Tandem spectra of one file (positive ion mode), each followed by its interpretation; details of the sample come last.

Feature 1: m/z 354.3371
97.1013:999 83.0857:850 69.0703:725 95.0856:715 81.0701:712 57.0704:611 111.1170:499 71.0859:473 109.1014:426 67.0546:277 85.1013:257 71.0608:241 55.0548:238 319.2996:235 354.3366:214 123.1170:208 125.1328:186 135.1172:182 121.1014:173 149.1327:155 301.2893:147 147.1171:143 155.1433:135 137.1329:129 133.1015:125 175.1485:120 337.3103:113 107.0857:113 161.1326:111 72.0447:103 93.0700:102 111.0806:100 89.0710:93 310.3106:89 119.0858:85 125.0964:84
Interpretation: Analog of FA 22:1 amide; mass difference +15.9949, +O. Ion C22H44NO2+, neutral C22H43NO2. The formula is firmer than the structure. Eluted at 6.6 min.
Assigned peaks: 55.0548 C4H7+; 57.0704 C4H9+; 67.0546 C5H7+; 69.0703 C5H9+; 71.0859 C5H11+; 81.0701 C6H9+; 83.0857 C6H11+; 85.1013 C6H13+; 93.0700 C7H9+; 95.0856 C7H11+; 97.1013 C7H13+; 107.0857 C8H11+; 109.1014 C8H13+; 111.0806 C7H11O+; 111.1170 C8H15+; 125.0964 C8H13O+; 125.1328 C9H17+; 135.1172 C10H15+; 137.1329 C10H17+; 149.1327 C11H17+; 319.2996 C22H39O+ loss of H2O + NH3; 337.3103 C22H41O2+ loss of NH3; 354.3366 C22H44NO2+ precursor

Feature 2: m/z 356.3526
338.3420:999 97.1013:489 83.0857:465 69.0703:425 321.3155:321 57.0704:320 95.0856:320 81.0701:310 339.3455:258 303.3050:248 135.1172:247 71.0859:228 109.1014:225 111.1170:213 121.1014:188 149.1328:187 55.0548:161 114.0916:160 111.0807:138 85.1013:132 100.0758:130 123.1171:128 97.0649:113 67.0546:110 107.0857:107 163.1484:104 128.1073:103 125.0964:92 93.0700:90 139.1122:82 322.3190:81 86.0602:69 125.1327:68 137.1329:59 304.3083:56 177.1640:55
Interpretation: Ion C22H46NO2+, likely [M+H]+ of C22H45NO2; structure open. Class: Fatty Acyls. Estimated probability 0.93. Eluted at 6.5 min.
Assigned peaks: 55.0548 C4H7+; 57.0704 C4H9+; 67.0546 C5H7+; 69.0703 C5H9+; 71.0859 C5H11+; 81.0701 C6H9+; 83.0857 C6H11+; 85.1013 C6H13+; 86.0602 C4H8NO+; 93.0700 C7H9+; 95.0856 C7H11+; 97.0649 C6H9O+; 97.1013 C7H13+; 100.0758 C5H10NO+; 107.0857 C8H11+; 109.1014 C8H13+; 111.0807 C7H11O+; 111.1170 C8H15+; 114.0916 C6H12NO+; 125.0964 C8H13O+; 125.1327 C9H17+; 128.1073 C7H14NO+; 135.1172 C10H15+; 137.1329 C10H17+; 139.1122 C9H15O+; 149.1328 C11H17+; 163.1484 C12H19+ loss of C10H27NO2; 177.1640 C13H21+ loss of C9H25NO2; 303.3050 C22H39+ loss of 2 H2O + NH3; 321.3155 C22H41O+ loss of H2O + NH3; 338.3420 C22H44NO+ loss of H2O

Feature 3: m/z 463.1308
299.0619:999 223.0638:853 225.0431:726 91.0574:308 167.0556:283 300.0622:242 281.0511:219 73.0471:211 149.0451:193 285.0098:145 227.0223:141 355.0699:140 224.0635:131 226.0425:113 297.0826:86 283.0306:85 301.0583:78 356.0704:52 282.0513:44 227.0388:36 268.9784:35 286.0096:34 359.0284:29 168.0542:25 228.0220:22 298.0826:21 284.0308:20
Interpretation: [M+H-2H2O]+ of C23H25F3N2O5S; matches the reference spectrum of CC1CN(c2ccc(OC(F)(F)F)cc2)CC(C)N1S(=O)(=O)c1cccc2c1CC(C(=O)O)C2. Eluted at 6.4 min.
Assigned peaks: 91.0574 C4H11S+; 299.0619 C16H9F2N2O2+ loss of C7H13FOS; 359.0284 C17H9F2N2O3S+ loss of C6H13F

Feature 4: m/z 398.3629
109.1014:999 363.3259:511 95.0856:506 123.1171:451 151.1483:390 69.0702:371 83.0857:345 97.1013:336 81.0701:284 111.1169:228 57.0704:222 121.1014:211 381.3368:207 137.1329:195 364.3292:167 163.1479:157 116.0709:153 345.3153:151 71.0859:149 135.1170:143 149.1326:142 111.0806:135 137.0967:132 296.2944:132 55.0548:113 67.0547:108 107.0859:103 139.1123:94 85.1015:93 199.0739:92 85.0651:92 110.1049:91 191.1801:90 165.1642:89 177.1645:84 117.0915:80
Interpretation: Ion C24H48NO3+, likely [M+NH4]+ of C24H44O3; structure open. Estimated probability 0.97. Eluted at 6.7 min.
Assigned peaks: 55.0548 C4H7+; 57.0704 C4H9+; 67.0547 C5H7+; 69.0702 C5H9+; 71.0859 C5H11+; 81.0701 C6H9+; 83.0857 C6H11+; 85.0651 C5H9O+; 85.1015 C6H13+; 95.0856 C7H11+; 97.1013 C7H13+; 107.0859 C8H11+; 109.1014 C8H13+; 111.0806 C7H11O+; 111.1169 C8H15+; 117.0915 C6H13O2+; 135.1170 C10H15+; 137.0967 C9H13O+; 137.1329 C10H17+; 139.1123 C9H15O+; 149.1326 C11H17+; 151.1483 C11H19+; 163.1479 C12H19+; 165.1642 C12H21+; 177.1645 C13H21+; 191.1801 C14H23+; 296.2944 C19H38NO+ loss of C5H10O2; 345.3153 C24H41O+ loss of 2 H2O + NH3; 363.3259 C24H43O2+ loss of H2O + NH3; 381.3368 C24H45O3+ loss of NH3

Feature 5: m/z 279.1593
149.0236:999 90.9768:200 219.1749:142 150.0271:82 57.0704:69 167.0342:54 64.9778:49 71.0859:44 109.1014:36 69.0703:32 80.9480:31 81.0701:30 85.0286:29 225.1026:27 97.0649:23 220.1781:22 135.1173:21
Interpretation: Ion C16H23O4+, likely [M+H]+ of C16H22O4; structure open. Class: Benzene and substituted derivatives. Estimated probability 1.00. Eluted at 6.5 min.
Possible structures for C16H22O4 [M+H]+ (probability): MEHP, CCCCC(CC)COC(=O)c1ccccc1C(=O)O (0.16); Octyl hydrogen phthalate, CCCCCCCCOC(=O)c1ccccc1C(=O)O (0.12); Dibutyl phthalate, CCCCOC(=O)c1ccccc1C(=O)OCCCC (0.10); Di-tert-butyl phthalate, CC(C)(C)OC(=O)c1ccccc1C(=O)OC(C)(C)C (0.10); Diisobutyl phthalate, CC(C)COC(=O)c1ccccc1C(=O)OCC(C)C (0.06); other (0.46)
Assigned peaks: 57.0704 C4H9+; 71.0859 C5H11+; 149.0236 C8H5O3+ loss of C8H18O; 167.0342 C8H7O4+ loss of C8H16

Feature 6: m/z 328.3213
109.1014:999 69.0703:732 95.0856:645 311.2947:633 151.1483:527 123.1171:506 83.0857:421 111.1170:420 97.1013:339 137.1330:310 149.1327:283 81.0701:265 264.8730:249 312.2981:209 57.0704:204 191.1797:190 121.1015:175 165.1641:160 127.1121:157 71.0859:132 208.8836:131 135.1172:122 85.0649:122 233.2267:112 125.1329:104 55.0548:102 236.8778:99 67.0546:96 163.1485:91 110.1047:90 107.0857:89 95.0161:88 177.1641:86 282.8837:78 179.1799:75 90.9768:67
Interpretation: Ion C20H42NO2+, likely [M+NH4]+ of C20H38O2; structure open. Estimated probability 0.96. Eluted at 6.5 min.
Assigned peaks: 55.0548 C4H7+; 57.0704 C4H9+; 67.0546 C5H7+; 69.0703 C5H9+; 71.0859 C5H11+; 81.0701 C6H9+; 83.0857 C6H11+; 85.0649 C5H9O+; 95.0856 C7H11+; 97.1013 C7H13+; 107.0857 C8H11+; 109.1014 C8H13+; 111.1170 C8H15+; 125.1329 C9H17+; 127.1121 C8H15O+; 135.1172 C10H15+ loss of C10H27NO2; 137.1330 C10H17+ loss of C10H25NO2; 149.1327 C11H17+ loss of C9H25NO2; 151.1483 C11H19+ loss of C9H23NO2; 163.1485 C12H19+ loss of C8H23NO2; 165.1641 C12H21+ loss of C8H21NO2; 177.1641 C13H21+ loss of C7H21NO2; 179.1799 C13H23+ loss of C7H19NO2; 233.2267 C17H29+ loss of C3H13NO2; 311.2947 C20H39O2+ loss of NH3

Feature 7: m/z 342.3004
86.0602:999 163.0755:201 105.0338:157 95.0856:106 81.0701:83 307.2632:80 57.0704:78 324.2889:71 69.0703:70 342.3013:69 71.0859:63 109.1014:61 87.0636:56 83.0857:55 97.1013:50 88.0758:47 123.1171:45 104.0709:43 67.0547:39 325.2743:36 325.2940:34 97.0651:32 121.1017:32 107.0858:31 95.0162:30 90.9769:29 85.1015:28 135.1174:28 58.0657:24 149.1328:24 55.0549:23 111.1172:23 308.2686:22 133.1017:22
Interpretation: Ion C20H40NO3+, likely [M+H]+ of C20H39NO3; structure open. Estimated probability 0.94. Eluted at 6.5 min.
Possible structures for C20H39NO3 [M+H]+ (probability): GABA-C16:0, CCCCCCCCCCCCCCCC(=O)NCCCC(=O)O (0.13); other (0.87)
Assigned peaks: 57.0704 C4H9+; 69.0703 C5H9+; 71.0859 C5H11+; 81.0701 C6H9+; 83.0857 C6H11+; 86.0602 C4H8NO+; 88.0758 C4H10NO+; 95.0856 C7H11+; 97.1013 C7H13+; 104.0709 C4H10NO2+; 105.0338 C7H5O+; 109.1014 C8H13+; 307.2632 C20H35O2+ loss of H2O + NH3; 324.2889 C20H38NO2+ loss of H2O; 342.3013 C20H40NO3+ precursor

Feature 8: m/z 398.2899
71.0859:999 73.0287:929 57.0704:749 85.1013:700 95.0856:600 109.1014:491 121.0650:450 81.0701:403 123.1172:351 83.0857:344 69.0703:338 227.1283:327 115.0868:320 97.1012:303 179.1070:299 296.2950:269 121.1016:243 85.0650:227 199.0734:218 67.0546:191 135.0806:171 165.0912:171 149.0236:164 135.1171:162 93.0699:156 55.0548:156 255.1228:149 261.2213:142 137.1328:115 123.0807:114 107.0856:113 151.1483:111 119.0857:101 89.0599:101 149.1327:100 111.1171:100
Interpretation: Ion formula C22H40NO5+; adduct and structure open. Estimated probability 1.00. Eluted at 6.5 min.
Assigned peaks: 55.0548 C4H7+; 57.0704 C4H9+; 67.0546 C5H7+; 69.0703 C5H9+; 71.0859 C5H11+; 73.0287 C3H5O2+; 81.0701 C6H9+; 83.0857 C6H11+; 85.0650 C5H9O+; 85.1013 C6H13+; 93.0699 C7H9+; 95.0856 C7H11+; 97.1012 C7H13+; 107.0856 C8H11+; 109.1014 C8H13+; 111.1171 C8H15+; 119.0857 C9H11+; 121.0650 C8H9O+; 123.0807 C8H11O+; 135.0806 C9H11O+; 135.1171 C10H15+; 137.1328 C10H17+; 149.0236 C8H5O3+; 149.1327 C11H17+; 151.1483 C11H19+; 165.0912 C10H13O2+; 179.1070 C11H15O2+; 227.1283 C12H19O4+ loss of C10H21NO; 255.1228 C13H19O5+ loss of C9H21N; 261.2213 C18H29O+ loss of C4H11NO4; 296.2950 C19H38NO+ loss of C3H2O4

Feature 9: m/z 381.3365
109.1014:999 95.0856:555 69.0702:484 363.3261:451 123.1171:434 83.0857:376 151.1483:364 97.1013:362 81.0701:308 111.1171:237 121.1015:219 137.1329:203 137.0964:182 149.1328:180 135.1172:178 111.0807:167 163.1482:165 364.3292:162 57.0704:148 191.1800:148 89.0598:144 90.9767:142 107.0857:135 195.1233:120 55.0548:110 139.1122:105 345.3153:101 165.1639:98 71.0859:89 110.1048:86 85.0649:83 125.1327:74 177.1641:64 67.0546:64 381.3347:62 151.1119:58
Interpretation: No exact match. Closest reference: FA 22:1 ([M+H]+ 339.3258), shifted by +42.0106 (+C2H2O). Likely C24H44O3, observed as [M+H]+. The formula is firmer than the structure. May be an in-source fragment of scan 4. Eluted at 6.7 min.
Assigned peaks: 55.0548 C4H7+; 57.0704 C4H9+; 67.0546 C5H7+; 69.0702 C5H9+; 71.0859 C5H11+; 81.0701 C6H9+; 83.0857 C6H11+; 85.0649 C5H9O+; 95.0856 C7H11+; 97.1013 C7H13+; 107.0857 C8H11+; 109.1014 C8H13+; 111.0807 C7H11O+; 111.1171 C8H15+; 125.1327 C9H17+; 135.1172 C10H15+; 137.0964 C9H13O+; 137.1329 C10H17+; 139.1122 C9H15O+; 149.1328 C11H17+; 151.1119 C10H15O+; 151.1483 C11H19+; 163.1482 C12H19+; 165.1639 C12H21+; 177.1641 C13H21+; 191.1800 C14H23+ loss of C10H22O3; 345.3153 C24H41O+ loss of 2 H2O; 363.3261 C24H43O2+ loss of H2O; 381.3347 C24H45O3+ precursor

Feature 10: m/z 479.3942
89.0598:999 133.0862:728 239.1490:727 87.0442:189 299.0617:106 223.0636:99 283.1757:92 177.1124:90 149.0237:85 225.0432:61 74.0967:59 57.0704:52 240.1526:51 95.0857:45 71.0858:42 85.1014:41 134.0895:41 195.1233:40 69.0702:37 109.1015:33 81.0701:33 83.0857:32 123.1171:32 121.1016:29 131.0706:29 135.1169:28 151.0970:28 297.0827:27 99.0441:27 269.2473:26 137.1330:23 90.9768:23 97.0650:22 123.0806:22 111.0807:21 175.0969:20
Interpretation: Ion C26H55O7+, likely [M+H]+ of C26H54O7; structure open. Estimated probability 0.92. Eluted at 6.6 min.
Possible structures for C26H54O7 [M+H]+ (probability): 3,6,9,12,15,18-Hexaoxadotriacontan-1-ol, CCCCCCCCCCCCCCOCCOCCOCCOCCOCCOCCO (0.29); CCCCCCCCCCCCC(C)OCCOCCOCCOCCOCCOCCO (in silico) (0.05); other (0.66)
Assigned peaks: 57.0704 C4H9+; 71.0858 C5H11+; 85.1014 C6H13+; 87.0442 C4H7O2+; 95.0857 C7H11+; 239.1490 C10H23O6+; 283.1757 C12H27O7+ loss of C14H28

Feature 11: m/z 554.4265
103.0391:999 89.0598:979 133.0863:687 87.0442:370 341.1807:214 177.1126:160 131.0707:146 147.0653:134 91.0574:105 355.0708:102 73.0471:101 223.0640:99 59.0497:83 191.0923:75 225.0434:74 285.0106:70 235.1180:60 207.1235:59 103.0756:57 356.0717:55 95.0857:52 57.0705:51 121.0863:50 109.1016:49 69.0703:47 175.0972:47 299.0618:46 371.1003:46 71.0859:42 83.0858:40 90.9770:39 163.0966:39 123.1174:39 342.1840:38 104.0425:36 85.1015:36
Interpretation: Ion C28H60NO9+, likely [M+NH4]+ of C28H56O9; structure open. Estimated probability 0.92. Eluted at 6.6 min.
Assigned peaks: 57.0705 C4H9+; 59.0497 C3H7O+; 69.0703 C5H9+; 71.0859 C5H11+; 87.0442 C4H7O2+; 89.0598 C4H9O2+; 95.0857 C7H11+; 103.0391 C4H7O3+; 103.0756 C5H11O2+; 109.1016 C8H13+; 131.0707 C6H11O3+; 133.0863 C6H13O3+; 147.0653 C6H11O4+; 175.0972 C8H15O4+; 177.1126 C8H17O4+; 191.0923 C8H15O5+; 207.1235 C9H19O5+; 235.1180 C10H19O6+; 341.1807 C14H29O9+

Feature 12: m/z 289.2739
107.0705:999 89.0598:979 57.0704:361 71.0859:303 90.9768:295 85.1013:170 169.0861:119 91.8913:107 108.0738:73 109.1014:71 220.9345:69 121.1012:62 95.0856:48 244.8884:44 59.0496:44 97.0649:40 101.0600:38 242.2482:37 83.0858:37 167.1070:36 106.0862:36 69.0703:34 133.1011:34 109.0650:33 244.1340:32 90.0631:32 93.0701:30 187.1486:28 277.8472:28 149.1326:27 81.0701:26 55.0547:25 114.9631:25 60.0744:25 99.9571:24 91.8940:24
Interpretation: Ion C17H37O3+, likely [M+H]+ of C17H36O3; structure open. Estimated probability 0.97. Eluted at 6.4 min.
Possible structures for C17H36O3 [M+H]+ (probability): 2-(2-tridecoxyethoxy)ethanol, CCCCCCCCCCCCCOCCOCCO (0.45); other (0.55)
Assigned peaks: 57.0704 C4H9+; 59.0496 C3H7O+; 71.0859 C5H11+; 85.1013 C6H13+; 95.0856 C7H11+ loss of C10H26O3; 97.0649 C6H9O+ loss of C11H28O2; 107.0705 C4H11O3+ loss of C13H26; 109.1014 C8H13+ loss of C9H24O3

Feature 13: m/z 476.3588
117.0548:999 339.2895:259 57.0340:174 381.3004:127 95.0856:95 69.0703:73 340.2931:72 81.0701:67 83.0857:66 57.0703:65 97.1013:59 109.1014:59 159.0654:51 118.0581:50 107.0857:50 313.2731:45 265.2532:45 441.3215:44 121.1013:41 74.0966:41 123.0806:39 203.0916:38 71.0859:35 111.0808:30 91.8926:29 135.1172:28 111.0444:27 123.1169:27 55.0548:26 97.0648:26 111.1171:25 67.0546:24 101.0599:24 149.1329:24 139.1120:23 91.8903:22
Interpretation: Ion C25H50NO7+, likely [M+NH4]+ of C25H46O7; structure open. Estimated probability 0.99. Eluted at 6.7 min.
Possible structures for C25H46O7 [M+NH4]+ (probability): CCCCCCCCCCCCCCCC(CC(=O)OC(CO)COC(C)=O)OC(C)=O (0.10); other (0.90)
Assigned peaks: 57.0340 C3H5O+; 57.0703 C4H9+; 69.0703 C5H9+; 81.0701 C6H9+; 83.0857 C6H11+; 95.0856 C7H11+; 97.1013 C7H13+; 107.0857 C8H11+; 109.1014 C8H13+; 117.0548 C5H9O3+; 159.0654 C7H11O4+; 265.2532 C18H33O+; 313.2731 C19H37O3+ loss of C6H13NO4; 339.2895 C21H39O3+ loss of C4H11NO4; 381.3004 C23H41O4+ loss of C2H9NO3; 441.3215 C25H45O6+ loss of H2O + NH3

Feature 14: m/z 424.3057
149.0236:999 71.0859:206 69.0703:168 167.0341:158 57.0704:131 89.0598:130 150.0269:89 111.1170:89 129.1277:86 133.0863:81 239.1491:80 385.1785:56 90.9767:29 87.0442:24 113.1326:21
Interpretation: Ion C24H42NO5+, likely [M+NH4]+ of C24H38O5; structure open. Class: Benzene and substituted derivatives. Estimated probability 0.98. Eluted at 6.4 min.
Assigned peaks: 57.0704 C4H9+; 69.0703 C5H9+; 71.0859 C5H11+; 111.1170 C8H15+; 129.1277 C8H17O+; 149.0236 C8H5O3+; 167.0341 C8H7O4+

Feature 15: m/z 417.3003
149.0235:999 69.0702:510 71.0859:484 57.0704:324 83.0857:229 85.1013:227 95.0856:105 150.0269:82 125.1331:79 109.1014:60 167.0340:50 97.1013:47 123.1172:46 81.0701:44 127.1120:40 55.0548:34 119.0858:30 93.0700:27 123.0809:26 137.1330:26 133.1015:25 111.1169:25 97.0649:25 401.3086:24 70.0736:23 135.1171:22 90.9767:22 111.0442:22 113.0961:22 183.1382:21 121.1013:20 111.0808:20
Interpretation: Ion formula probably C26H41O4+. Estimated probability 0.57. Eluted at 6.7 min.
Assigned peaks: 57.0704 C4H9+; 69.0702 C5H9+; 71.0859 C5H11+; 81.0701 C6H9+; 83.0857 C6H11+; 85.1013 C6H13+; 95.0856 C7H11+; 97.1013 C7H13+; 109.1014 C8H13+; 125.1331 C9H17+; 127.1120 C8H15O+; 149.0235 C8H5O3+; 167.0340 C8H7O4+

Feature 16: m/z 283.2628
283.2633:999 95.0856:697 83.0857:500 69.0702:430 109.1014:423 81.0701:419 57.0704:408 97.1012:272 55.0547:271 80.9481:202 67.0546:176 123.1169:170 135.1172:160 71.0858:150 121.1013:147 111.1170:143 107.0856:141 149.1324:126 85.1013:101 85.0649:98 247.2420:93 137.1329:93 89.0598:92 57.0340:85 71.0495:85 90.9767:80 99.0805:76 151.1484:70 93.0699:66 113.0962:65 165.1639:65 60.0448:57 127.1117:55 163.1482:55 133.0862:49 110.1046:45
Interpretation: Ion formula C18H35O2+; adduct and structure open. Estimated probability 1.00. Eluted at 6.4 min.
Assigned peaks: 55.0547 C4H7+; 57.0340 C3H5O+; 57.0704 C4H9+; 67.0546 C5H7+; 69.0702 C5H9+; 71.0495 C4H7O+; 71.0858 C5H11+; 81.0701 C6H9+; 83.0857 C6H11+; 85.0649 C5H9O+ loss of C13H26O; 85.1013 C6H13+ loss of C12H22O2; 93.0699 C7H9+ loss of C11H26O2; 95.0856 C7H11+ loss of C11H24O2; 97.1012 C7H13+ loss of C11H22O2; 99.0805 C6H11O+ loss of C12H24O; 107.0856 C8H11+ loss of C10H24O2; 109.1014 C8H13+ loss of C10H22O2; 111.1170 C8H15+ loss of C10H20O2; 113.0962 C7H13O+ loss of C11H22O; 127.1117 C8H15O+ loss of C10H20O; 135.1172 C10H15+ loss of C8H20O2; 137.1329 C10H17+ loss of C8H18O2; 149.1324 C11H17+ loss of C7H18O2; 151.1484 C11H19+ loss of C7H16O2; 165.1639 C12H21+ loss of C6H14O2; 247.2420 C18H31+ loss of 2 H2O; 283.2633 C18H35O2+ precursor

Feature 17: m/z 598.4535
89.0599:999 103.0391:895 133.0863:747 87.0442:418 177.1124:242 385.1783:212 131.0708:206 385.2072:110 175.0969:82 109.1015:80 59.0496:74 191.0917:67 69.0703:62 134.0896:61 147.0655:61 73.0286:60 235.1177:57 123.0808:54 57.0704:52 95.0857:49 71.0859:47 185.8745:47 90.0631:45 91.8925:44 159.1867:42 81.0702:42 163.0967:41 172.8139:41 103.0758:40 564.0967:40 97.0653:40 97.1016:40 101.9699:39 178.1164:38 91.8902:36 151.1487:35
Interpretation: Ion C30H64NO10+, likely [M+NH4]+ of C30H60O10; structure open. Estimated probability 0.95. Eluted at 6.5 min.
Assigned peaks: 57.0704 C4H9+; 59.0496 C3H7O+; 69.0703 C5H9+; 71.0859 C5H11+; 73.0286 C3H5O2+; 81.0702 C6H9+; 87.0442 C4H7O2+; 89.0599 C4H9O2+; 95.0857 C7H11+; 103.0391 C4H7O3+; 103.0758 C5H11O2+; 109.1015 C8H13+; 123.0808 C8H11O+; 131.0708 C6H11O3+; 133.0863 C6H13O3+; 147.0655 C6H11O4+; 163.0967 C7H15O4+; 175.0969 C8H15O4+; 177.1124 C8H17O4+; 191.0917 C8H15O5+; 235.1177 C10H19O6+; 385.2072 C16H33O10+

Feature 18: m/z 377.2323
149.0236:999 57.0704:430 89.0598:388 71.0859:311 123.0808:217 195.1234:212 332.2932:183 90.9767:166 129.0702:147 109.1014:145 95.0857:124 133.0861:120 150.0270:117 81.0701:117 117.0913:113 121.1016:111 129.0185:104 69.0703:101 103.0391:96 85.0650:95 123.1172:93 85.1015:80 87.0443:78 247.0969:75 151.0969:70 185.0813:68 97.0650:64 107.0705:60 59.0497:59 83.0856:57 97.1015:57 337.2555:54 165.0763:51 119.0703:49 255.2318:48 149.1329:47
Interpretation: Ion C22H33O5+, likely [M+H]+ of C22H32O5; structure open. Estimated probability 0.93. Eluted at 6.5 min.
Assigned peaks: 57.0704 C4H9+; 59.0497 C3H7O+; 69.0703 C5H9+; 71.0859 C5H11+; 81.0701 C6H9+; 83.0856 C6H11+; 85.0650 C5H9O+; 85.1015 C6H13+; 87.0443 C4H7O2+; 95.0857 C7H11+; 97.0650 C6H9O+; 97.1015 C7H13+; 103.0391 C4H7O3+; 107.0705 C4H11O3+; 109.1014 C8H13+; 117.0913 C6H13O2+; 119.0703 C5H11O3+; 123.0808 C8H11O+; 129.0185 C5H5O4+; 129.0702 C10H9+; 149.0236 C8H5O3+; 149.1329 C11H17+; 151.0969 C6H15O4+; 165.0763 C6H13O5+; 185.0813 C9H13O4+ loss of C13H20O; 195.1234 C8H19O5+ loss of C14H14; 247.0969 C14H15O4+ loss of C8H18O

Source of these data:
MS platform: Q Exactive
Study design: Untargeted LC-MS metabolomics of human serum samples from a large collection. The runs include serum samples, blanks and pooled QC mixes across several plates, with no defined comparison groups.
Run type: blank
Dataset: U19 T1000 Serum Untargeted Metabolomics
